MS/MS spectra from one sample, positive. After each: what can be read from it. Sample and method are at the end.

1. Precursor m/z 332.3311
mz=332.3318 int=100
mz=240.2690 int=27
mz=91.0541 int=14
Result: [M]+ of C23H42N: Benzyl-dimethyl-tetradecylammonium, CCCCCCCCCCCCCC[N+](C)(C)Cc1ccccc1, or an isomer much like it. Confidence 0.97. Retention 1088 s.
Ranked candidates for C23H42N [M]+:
- 0.97 Benzyl-dimethyl-tetradecylammonium, CCCCCCCCCCCCCC[N+](C)(C)Cc1ccccc1
- 0.03 other
Peak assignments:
- 332.3318: C23H42N+ precursor
- 240.2690: C16H34N+ loss of C7H8
- 91.0541: C7H7+

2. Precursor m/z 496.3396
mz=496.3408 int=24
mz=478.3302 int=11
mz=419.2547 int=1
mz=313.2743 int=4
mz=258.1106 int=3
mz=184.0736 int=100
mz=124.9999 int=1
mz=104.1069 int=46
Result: Level 3: LPC 16:0 | C24H50NO7P | [M+H]+. Branching and the place of the chain on the backbone are not determined. Retention 1117 s.
Peak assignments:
- 496.3408: C24H51NO7P+ precursor
- 478.3302: C24H49NO6P+ loss of H2O
- 184.0736: C5H15NO4P+
- 104.1069: C5H14NO+

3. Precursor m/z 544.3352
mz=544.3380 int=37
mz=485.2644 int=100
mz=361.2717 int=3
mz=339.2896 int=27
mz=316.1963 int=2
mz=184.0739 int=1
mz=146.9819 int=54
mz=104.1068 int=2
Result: Ion C26H52NNaO7P+, likely [M+Na]+ of C26H52NO7P; structure open. Confidence 0.99. Retention 1119 s.
Peak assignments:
- 544.3380: C26H52NNaO7P+ precursor
- 485.2644: C23H43NaO7P+ loss of C3H9N
- 339.2896: C21H39O3+
- 146.9819: C2H5NaO4P+

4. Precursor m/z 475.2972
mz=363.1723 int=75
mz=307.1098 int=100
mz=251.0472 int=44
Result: Ion C28H44O4P+, likely [M+H]+ of C28H43O4P; structure open. Confidence 0.98. Retention 1142 s.
Ranked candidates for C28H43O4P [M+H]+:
- 0.35 bis(2,4-ditert-butylphenyl) hydrogen phosphate, CC(C)(C)c1ccc(OP(=O)(O)Oc2ccc(C(C)(C)C)cc2C(C)(C)C)c(C(C)(C)C)c1
- 0.65 other
Peak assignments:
- 363.1723: C20H28O4P+
- 307.1098: C16H20O4P+
- 251.0472: C12H12O4P+

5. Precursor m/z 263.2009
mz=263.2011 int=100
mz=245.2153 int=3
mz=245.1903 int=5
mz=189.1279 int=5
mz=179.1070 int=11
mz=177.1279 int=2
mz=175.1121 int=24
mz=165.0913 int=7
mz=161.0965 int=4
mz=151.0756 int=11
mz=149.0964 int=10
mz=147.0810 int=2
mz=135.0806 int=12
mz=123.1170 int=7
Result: The ion is C17H27O2+. Confidence 0.99. Retention 1144 s.
Peak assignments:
- 263.2011: C17H27O2+ precursor
- 245.1903: C17H25O+ loss of H2O
- 189.1279: C13H17O+ loss of C4H10O
- 179.1070: C11H15O2+ loss of C6H12
- 177.1279: C12H17O+ loss of C5H10O
- 175.1121: C12H15O+ loss of C5H12O
- 165.0913: C10H13O2+ loss of C7H14
- 161.0965: C11H13O+
- 151.0756: C9H11O2+
- 149.0964: C10H13O+
- 147.0810: C10H11O+
- 135.0806: C9H11O+
- 123.1170: C9H15+

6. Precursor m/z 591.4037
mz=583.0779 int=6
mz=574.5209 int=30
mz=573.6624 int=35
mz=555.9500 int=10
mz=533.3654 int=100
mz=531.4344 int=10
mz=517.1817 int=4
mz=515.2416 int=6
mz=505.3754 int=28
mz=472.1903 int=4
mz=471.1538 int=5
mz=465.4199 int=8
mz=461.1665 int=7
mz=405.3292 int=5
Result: No confident match or formula. Retention 1159 s.

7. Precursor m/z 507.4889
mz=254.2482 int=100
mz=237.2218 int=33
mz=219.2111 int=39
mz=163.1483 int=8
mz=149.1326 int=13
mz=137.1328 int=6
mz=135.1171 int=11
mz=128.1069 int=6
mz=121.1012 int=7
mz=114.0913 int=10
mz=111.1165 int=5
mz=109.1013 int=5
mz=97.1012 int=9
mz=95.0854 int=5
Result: The ion is C32H63N2O2+. Confidence 0.91. Retention 1169 s.
Peak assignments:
- 254.2482: C16H32NO+
- 237.2218: C16H29O+
- 219.2111: C16H27+
- 163.1483: C12H19+
- 149.1326: C11H17+
- 137.1328: C10H17+
- 135.1171: C10H15+
- 128.1069: C7H14NO+
- 121.1012: C9H13+
- 114.0913: C6H12NO+
- 111.1165: C8H15+
- 109.1013: C8H13+
- 97.1012: C7H13+
- 95.0854: C7H11+

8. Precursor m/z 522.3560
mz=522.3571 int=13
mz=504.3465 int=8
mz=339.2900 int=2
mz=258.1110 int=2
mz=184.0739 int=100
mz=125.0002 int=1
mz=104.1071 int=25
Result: Level 3: LPC 18:1 | C26H52NO7P | [M+H]+. Retention 1170 s.
Peak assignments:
- 522.3571: C26H53NO7P+ precursor
- 504.3465: C26H51NO6P+ loss of H2O
- 184.0739: C5H15NO4P+
- 104.1071: C5H14NO+

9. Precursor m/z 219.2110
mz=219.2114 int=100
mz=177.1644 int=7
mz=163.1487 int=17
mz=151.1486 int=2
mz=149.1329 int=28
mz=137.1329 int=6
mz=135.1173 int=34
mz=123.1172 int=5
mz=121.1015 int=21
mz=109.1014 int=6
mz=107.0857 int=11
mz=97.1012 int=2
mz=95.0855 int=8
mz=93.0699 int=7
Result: The ion is C16H27+. Confidence 1.00. Co-elutes with scan 7, which gives this ion as a fragment: possibly formed in the source. Retention 1171 s.
Peak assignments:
- 219.2114: C16H27+ precursor
- 177.1644: C13H21+ loss of C3H6
- 163.1487: C12H19+ loss of C4H8
- 151.1486: C11H19+ loss of C5H8
- 149.1329: C11H17+ loss of C5H10
- 137.1329: C10H17+ loss of C6H10
- 135.1173: C10H15+ loss of C6H12
- 123.1172: C9H15+ loss of C7H12
- 121.1015: C9H13+ loss of C7H14
- 109.1014: C8H13+
- 107.0857: C8H11+
- 97.1012: C7H13+
- 95.0855: C7H11+
- 93.0699: C7H9+

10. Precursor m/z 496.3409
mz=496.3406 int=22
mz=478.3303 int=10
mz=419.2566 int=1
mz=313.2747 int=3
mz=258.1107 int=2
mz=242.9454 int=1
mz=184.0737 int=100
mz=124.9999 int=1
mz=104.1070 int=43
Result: lysophosphatidylcholine; LPC 16:0; C24H50NO7P; [M+H]+. Retention 1181 s.
Peak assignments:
- 496.3406: C24H51NO7P+ precursor
- 478.3303: C24H49NO6P+ loss of H2O
- 184.0737: C5H15NO4P+
- 104.1070: C5H14NO+

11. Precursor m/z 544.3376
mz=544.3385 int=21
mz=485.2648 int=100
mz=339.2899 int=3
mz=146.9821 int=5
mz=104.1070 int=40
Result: Ion C26H52NNaO7P+, likely [M+Na]+ of C26H52NO7P; structure open. Likely class: Glycerophospholipids. Confidence 0.99. Retention 1189 s.
Peak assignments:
- 544.3385: C26H52NNaO7P+ precursor
- 485.2648: C23H43NaO7P+ loss of C3H9N
- 146.9821: C2H5NaO4P+
- 104.1070: C5H14NO+

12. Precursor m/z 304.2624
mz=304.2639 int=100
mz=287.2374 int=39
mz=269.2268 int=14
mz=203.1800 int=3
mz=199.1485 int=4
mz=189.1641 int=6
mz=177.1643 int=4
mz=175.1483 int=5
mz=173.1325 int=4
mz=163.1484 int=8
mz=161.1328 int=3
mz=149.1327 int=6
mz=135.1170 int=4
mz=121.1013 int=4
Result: [M+H]+ of C20H33NO. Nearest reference: FA 20:4 amide; the fit is partial. Retention 1209 s.
Peak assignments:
- 304.2639: C20H34NO+ precursor
- 287.2374: C20H31O+ loss of NH3
- 269.2268: C20H29+ loss of H2O + NH3
- 203.1800: C15H23+
- 189.1641: C14H21+
- 177.1643: C13H21+
- 175.1483: C13H19+
- 173.1325: C13H17+
- 163.1484: C12H19+
- 161.1328: C12H17+
- 149.1327: C11H17+
- 135.1170: C10H15+
- 121.1013: C9H13+

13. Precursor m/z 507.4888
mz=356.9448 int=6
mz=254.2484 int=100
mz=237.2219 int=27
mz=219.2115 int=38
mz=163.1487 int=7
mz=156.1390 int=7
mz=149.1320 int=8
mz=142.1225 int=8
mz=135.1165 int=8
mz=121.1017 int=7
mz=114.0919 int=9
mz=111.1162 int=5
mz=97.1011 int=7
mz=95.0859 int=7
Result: The ion is C32H63N2O2+. Confidence 0.91. Retention 1236 s.
Peak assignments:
- 254.2484: C16H32NO+
- 237.2219: C16H29O+
- 219.2115: C16H27+
- 163.1487: C12H19+
- 156.1390: C9H18NO+
- 149.1320: C11H17+
- 142.1225: C8H16NO+
- 135.1165: C10H15+
- 121.1017: C9H13+
- 114.0919: C6H12NO+
- 111.1162: C8H15+
- 97.1011: C7H13+
- 95.0859: C7H11+

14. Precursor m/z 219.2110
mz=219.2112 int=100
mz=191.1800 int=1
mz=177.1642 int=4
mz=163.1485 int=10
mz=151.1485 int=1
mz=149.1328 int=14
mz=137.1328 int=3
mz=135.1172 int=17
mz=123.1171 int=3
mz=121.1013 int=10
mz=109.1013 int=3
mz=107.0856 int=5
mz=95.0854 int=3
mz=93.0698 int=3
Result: The ion is C16H27+. Confidence 1.00. Retention 1237 s.
Peak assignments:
- 219.2112: C16H27+ precursor
- 191.1800: C14H23+ loss of C2H4
- 177.1642: C13H21+ loss of C3H6
- 163.1485: C12H19+ loss of C4H8
- 151.1485: C11H19+ loss of C5H8
- 149.1328: C11H17+ loss of C5H10
- 137.1328: C10H17+ loss of C6H10
- 135.1172: C10H15+ loss of C6H12
- 123.1171: C9H15+ loss of C7H12
- 121.1013: C9H13+ loss of C7H14
- 109.1013: C8H13+
- 107.0856: C8H11+
- 95.0854: C7H11+
- 93.0698: C7H9+

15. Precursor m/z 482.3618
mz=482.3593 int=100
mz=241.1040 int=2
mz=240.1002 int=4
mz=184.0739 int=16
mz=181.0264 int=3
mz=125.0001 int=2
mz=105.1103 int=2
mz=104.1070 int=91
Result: [M+H]+ of LPC O-16:0, C24H52NO6P; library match, given at the level the spectrum supports. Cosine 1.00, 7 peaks. Retention 1252 s.
Peak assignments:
- 482.3593: C24H53NO6P+ precursor
- 240.1002: C8H19NO5P+
- 184.0739: C5H15NO4P+
- 181.0264: C5H10O5P+
- 125.0001: C2H6O4P+
- 104.1070: C5H14NO+

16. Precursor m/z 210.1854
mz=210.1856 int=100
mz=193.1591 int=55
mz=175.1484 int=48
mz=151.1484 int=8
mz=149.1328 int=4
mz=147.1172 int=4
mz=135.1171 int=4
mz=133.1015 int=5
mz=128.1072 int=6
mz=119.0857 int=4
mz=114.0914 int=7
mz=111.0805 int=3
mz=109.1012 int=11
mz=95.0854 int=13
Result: The ion is C13H24NO+. Confidence 0.99. Retention 1273 s.
Peak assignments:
- 210.1856: C13H24NO+ precursor
- 193.1591: C13H21O+ loss of NH3
- 175.1484: C13H19+ loss of H2O + NH3
- 151.1484: C11H19+ loss of C2H5NO
- 149.1328: C11H17+ loss of C2H7NO
- 147.1172: C11H15+ loss of C2H9NO
- 135.1171: C10H15+ loss of C3H9NO
- 133.1015: C10H13+ loss of C3H11NO
- 128.1072: C7H14NO+ loss of C6H10
- 114.0914: C6H12NO+ loss of C7H12
- 111.0805: C7H11O+ loss of C6H13N
- 109.1012: C8H13+
- 95.0854: C7H11+

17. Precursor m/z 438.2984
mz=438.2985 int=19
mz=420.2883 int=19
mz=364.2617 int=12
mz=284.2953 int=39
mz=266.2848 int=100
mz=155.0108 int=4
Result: Lipid LPE O-16:1 (C21H44NO6P, [M+H]+), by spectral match. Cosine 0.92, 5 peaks. Retention 1277 s.
Peak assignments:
- 438.2985: C21H45NO6P+ precursor
- 420.2883: C21H43NO5P+ loss of H2O
- 364.2617: C18H39NO4P+ loss of C3H6O2
- 284.2953: C18H38NO+
- 266.2848: C18H36N+
- 155.0108: C3H8O5P+

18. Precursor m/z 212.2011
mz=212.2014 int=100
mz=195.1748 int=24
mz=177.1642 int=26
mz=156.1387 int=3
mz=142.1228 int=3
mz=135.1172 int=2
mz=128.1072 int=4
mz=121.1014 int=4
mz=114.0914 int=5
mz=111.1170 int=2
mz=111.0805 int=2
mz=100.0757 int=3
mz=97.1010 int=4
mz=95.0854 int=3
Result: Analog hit: delta-Tridecalactone | CCCCCCCCC1CCCC(=O)O1 | [M+H]+ | delta -0.9840 | +HN -O. Formula C13H25NO, [M+H]+. Reads as O replaced by NH (such as acid to amide). The scaffold is a hypothesis. Retention 1280 s.
Peak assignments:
- 212.2014: C13H26NO+ precursor
- 195.1748: C13H23O+ loss of NH3
- 177.1642: C13H21+ loss of H2O + NH3
- 156.1387: C9H18NO+ loss of C4H8
- 142.1228: C8H16NO+ loss of C5H10
- 135.1172: C10H15+ loss of C3H11NO
- 128.1072: C7H14NO+ loss of C6H12
- 114.0914: C6H12NO+ loss of C7H14
- 111.1170: C8H15+
- 100.0757: C5H10NO+
- 97.1010: C7H13+
- 95.0854: C7H11+

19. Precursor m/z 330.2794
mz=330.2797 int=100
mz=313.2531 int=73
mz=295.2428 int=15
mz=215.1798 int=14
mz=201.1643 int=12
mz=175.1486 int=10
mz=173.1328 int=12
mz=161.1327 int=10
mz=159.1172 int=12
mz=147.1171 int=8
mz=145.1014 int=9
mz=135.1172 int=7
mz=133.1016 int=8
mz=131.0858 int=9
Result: The ion is C22H36NO+. Confidence 0.99. Retention 1318 s.
Peak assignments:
- 330.2797: C22H36NO+ precursor
- 313.2531: C22H33O+ loss of NH3
- 295.2428: C22H31+ loss of H2O + NH3
- 215.1798: C16H23+
- 201.1643: C15H21+
- 175.1486: C13H19+
- 173.1328: C13H17+
- 161.1327: C12H17+
- 159.1172: C12H15+
- 147.1171: C11H15+
- 145.1014: C11H13+
- 135.1172: C10H15+
- 133.1016: C10H13+
- 131.0858: C10H11+

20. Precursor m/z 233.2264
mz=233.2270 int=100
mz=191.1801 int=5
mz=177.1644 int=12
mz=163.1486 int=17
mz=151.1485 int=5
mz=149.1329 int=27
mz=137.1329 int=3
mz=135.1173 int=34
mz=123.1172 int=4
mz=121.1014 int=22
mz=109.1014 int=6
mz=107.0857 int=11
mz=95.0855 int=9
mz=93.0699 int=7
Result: The ion is C17H29+. Confidence 1.00. Retention 1325 s.
Peak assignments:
- 233.2270: C17H29+ precursor
- 191.1801: C14H23+ loss of C3H6
- 177.1644: C13H21+ loss of C4H8
- 163.1486: C12H19+ loss of C5H10
- 151.1485: C11H19+ loss of C6H10
- 149.1329: C11H17+ loss of C6H12
- 137.1329: C10H17+ loss of C7H12
- 135.1173: C10H15+ loss of C7H14
- 123.1172: C9H15+
- 121.1014: C9H13+
- 109.1014: C8H13+
- 107.0857: C8H11+
- 95.0855: C7H11+
- 93.0699: C7H9+

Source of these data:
Species: Homo sapiens
Mass spectrometer: LTQ Orbitrap Velos
Study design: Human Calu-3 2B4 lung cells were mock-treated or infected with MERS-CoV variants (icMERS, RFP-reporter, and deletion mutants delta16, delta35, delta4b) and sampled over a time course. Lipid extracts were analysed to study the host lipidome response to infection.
Material: Calu-3 2B4 cells
Treatment: icMERS-CoV infection
Method: lipidomics, positive mode
Time: 3 hours
Dataset: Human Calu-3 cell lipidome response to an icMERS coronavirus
